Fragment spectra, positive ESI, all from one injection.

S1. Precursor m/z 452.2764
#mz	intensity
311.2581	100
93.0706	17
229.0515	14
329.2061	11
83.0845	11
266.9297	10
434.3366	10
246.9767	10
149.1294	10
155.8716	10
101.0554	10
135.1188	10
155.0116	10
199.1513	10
Fragment formulas: 329.2061 C14H34O6P+, 311.2581 C19H35O3+, 93.0706 C7H9+, 83.0845 C6H11+. [M+H]+ of LPE 16:1, C21H42NO7P (rule-based lipid annotation). RT = 6.3 min

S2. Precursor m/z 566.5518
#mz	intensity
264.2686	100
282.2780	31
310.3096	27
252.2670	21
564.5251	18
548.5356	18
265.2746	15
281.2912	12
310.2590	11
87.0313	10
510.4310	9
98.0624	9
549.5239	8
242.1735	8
Peaks explained: 310.3096 C20H40NO+, 282.2780 C18H36NO+, 264.2686 C18H34N+, 252.2670 C17H34N+. ceramide; Cer 18:1;O2/18:0; C36H71NO3; [M+H]+. RT = 11.5 min

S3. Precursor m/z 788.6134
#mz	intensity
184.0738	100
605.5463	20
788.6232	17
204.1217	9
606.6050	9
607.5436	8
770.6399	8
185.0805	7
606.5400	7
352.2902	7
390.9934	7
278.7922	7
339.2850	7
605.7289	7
Peaks explained: 204.1217 C9H18NO4+, 185.0805 C9H13O4+, 184.0738 C5H15NO4P+. Level 3: PC 36:1 | C44H86NO8P | [M+H]+. Sum composition; the individual chains are not resolved. RT = 13.4 min

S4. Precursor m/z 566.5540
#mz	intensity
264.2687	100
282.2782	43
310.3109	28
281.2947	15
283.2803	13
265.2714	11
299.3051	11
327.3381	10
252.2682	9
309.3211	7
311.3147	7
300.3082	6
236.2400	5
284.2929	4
Assigned ions: 310.3109 C20H40NO+, 282.2782 C18H36NO+, 264.2687 C18H34N+, 252.2682 C17H34N+. [M+H]+ of Cer 18:1;O2/18:0, C36H71NO3 (rule-based lipid annotation). Double-bond positions are not determined. RT = 11.0 min

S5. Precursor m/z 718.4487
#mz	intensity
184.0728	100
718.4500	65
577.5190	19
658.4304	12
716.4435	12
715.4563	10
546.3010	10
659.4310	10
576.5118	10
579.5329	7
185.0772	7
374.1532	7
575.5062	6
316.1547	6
Main product ions: 546.3010 C30H45NO6P+, 184.0728 C5H15NO4P+. Lipid: PC 32:8 (C40H64NO8P, [M+H]+). RT = 9.0 min

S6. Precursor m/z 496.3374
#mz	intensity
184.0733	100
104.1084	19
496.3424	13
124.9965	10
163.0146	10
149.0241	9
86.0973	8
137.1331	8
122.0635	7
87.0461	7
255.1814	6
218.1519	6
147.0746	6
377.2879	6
Peaks explained: 184.0733 C5H15NO4P+, 163.0146 C5H8O4P+, 104.1084 C5H14NO+. [M+H]+ of LPC 16:0, C24H50NO7P (rule-based lipid annotation). RT = 6.7 min

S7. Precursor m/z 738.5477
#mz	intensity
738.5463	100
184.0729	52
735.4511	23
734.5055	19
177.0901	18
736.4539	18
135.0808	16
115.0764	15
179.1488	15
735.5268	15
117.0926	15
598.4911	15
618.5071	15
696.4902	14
Fragments: 598.4911 C35H69NO4P+, 184.0729 C5H15NO4P+, 177.0901 C11H13O2+, 135.0808 C9H11O+, 115.0764 C6H11O2+. ether phosphatidylcholine; PC O-34:5; C42H76NO7P; [M+H]+. RT = 10.7 min

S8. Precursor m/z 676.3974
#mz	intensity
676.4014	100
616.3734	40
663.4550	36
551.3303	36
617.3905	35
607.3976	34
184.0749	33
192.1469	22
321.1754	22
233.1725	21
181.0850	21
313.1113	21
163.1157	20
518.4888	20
Peaks explained: 616.3734 C35H55NO6P+, 551.3303 C34H48O4P+, 181.0850 C10H13O3+. The ion is best explained as C37H59NO8P+. RT = 8.7 min

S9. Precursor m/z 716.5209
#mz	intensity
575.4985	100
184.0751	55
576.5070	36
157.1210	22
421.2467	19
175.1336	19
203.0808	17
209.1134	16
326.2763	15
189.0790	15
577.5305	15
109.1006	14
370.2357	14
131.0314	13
Fragments: 576.5070 C33H71NO4P+, 184.0751 C12H10NO+, 175.1336 C9H19O3+, 157.1210 C9H17O2+. Ion formula C39H75NO8P+; adduct and structure open. Class: Glycerophospholipids. RT = 10.5 min

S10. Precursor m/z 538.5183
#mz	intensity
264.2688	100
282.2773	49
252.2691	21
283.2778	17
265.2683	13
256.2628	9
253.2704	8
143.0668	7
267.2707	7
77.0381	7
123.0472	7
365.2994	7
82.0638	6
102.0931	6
Level 3: Cer 18:1;O2/16:0 | C34H67NO3 | [M+H]+. RT = 12.5 min

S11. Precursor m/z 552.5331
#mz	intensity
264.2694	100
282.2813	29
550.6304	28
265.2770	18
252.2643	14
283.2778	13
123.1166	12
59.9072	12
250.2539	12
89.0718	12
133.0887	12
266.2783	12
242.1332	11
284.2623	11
Fragment formulas: 282.2813 C18H36NO+, 264.2694 C18H34N+, 250.2539 C17H32N+, 123.1166 C9H15+. Lipid: Cer 18:1;O2/17:0 (C35H69NO3, [M+H]+). RT = 9.2 min

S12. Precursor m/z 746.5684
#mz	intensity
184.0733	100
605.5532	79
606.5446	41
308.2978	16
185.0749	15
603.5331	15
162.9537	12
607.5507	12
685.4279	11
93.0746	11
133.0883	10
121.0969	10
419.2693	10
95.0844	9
Ion formula C41H81NO8P+; adduct and structure open. Class: Glycerophospholipids. RT = 13.3 min

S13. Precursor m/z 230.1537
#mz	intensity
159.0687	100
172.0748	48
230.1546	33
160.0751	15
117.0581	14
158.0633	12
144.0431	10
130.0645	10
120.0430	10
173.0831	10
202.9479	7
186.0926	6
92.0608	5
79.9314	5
C15H20NO+; most likely C15H19NO as [M+H]+. No structure assigned. Class: Quinolines and derivatives. RT = 5.0 min.
Chance of each structure for C15H19NO [M+H]+: 0.19 2-hexyl-1H-quinolin-4-one, CCCCCCc1cc(=O)c2ccccc2[nH]1 (in silico); 0.05 2-(2,3-dimethylbutyl)quinoline-4-one, CC(C)C(C)Cc1cc(=O)c2ccccc2[nH]1; 0.04 2-(4-methylpentan-2-yl)-1H-quinolin-4-one, CC(C)CC(C)c1cc(=O)c2ccccc2[nH]1; 0.72 not listed

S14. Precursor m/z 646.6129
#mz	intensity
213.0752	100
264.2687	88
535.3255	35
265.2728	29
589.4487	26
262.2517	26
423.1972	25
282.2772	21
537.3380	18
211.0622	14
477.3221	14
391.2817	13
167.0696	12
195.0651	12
Main product ions: 282.2772 C18H36NO+, 264.2687 C18H34N+, 262.2517 C18H32N+, 167.0696 C9H11O3+. Head-group and chain ions give ceramide: Cer 18:1;O2/24:2, C42H79NO3, [M+H]+. Double-bond positions are not determined. RT = 11.2 min

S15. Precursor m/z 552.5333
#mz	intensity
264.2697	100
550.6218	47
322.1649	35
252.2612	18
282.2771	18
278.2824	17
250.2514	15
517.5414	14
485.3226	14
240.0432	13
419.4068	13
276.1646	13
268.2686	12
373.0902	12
Main product ions: 282.2771 C18H36NO+, 278.2824 C19H36N+, 264.2697 C18H34N+, 250.2514 C17H32N+. Head-group and chain ions give ceramide: Cer 18:1;O2/17:0, C35H69NO3, [M+H]+. RT = 9.2 min

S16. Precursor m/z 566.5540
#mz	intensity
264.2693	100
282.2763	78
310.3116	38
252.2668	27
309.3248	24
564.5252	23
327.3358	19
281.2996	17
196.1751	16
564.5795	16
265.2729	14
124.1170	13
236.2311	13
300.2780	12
Main product ions: 310.3116 C20H40NO+, 264.2693 C18H34N+, 252.2668 C17H34N+. Fragments are those of a ceramide. Mass fits Cer 18:1;O2/18:0, C36H71NO3, as [M+H]+. Double-bond positions are not determined. RT = 11.5 min

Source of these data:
Species named by the depositors: Homo sapiens
Acquired on: maXis
Preparation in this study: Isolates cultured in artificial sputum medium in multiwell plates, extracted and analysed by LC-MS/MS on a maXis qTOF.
Material: culture
Medium: artificial sputum medium
Project: CF Strains ASM Media
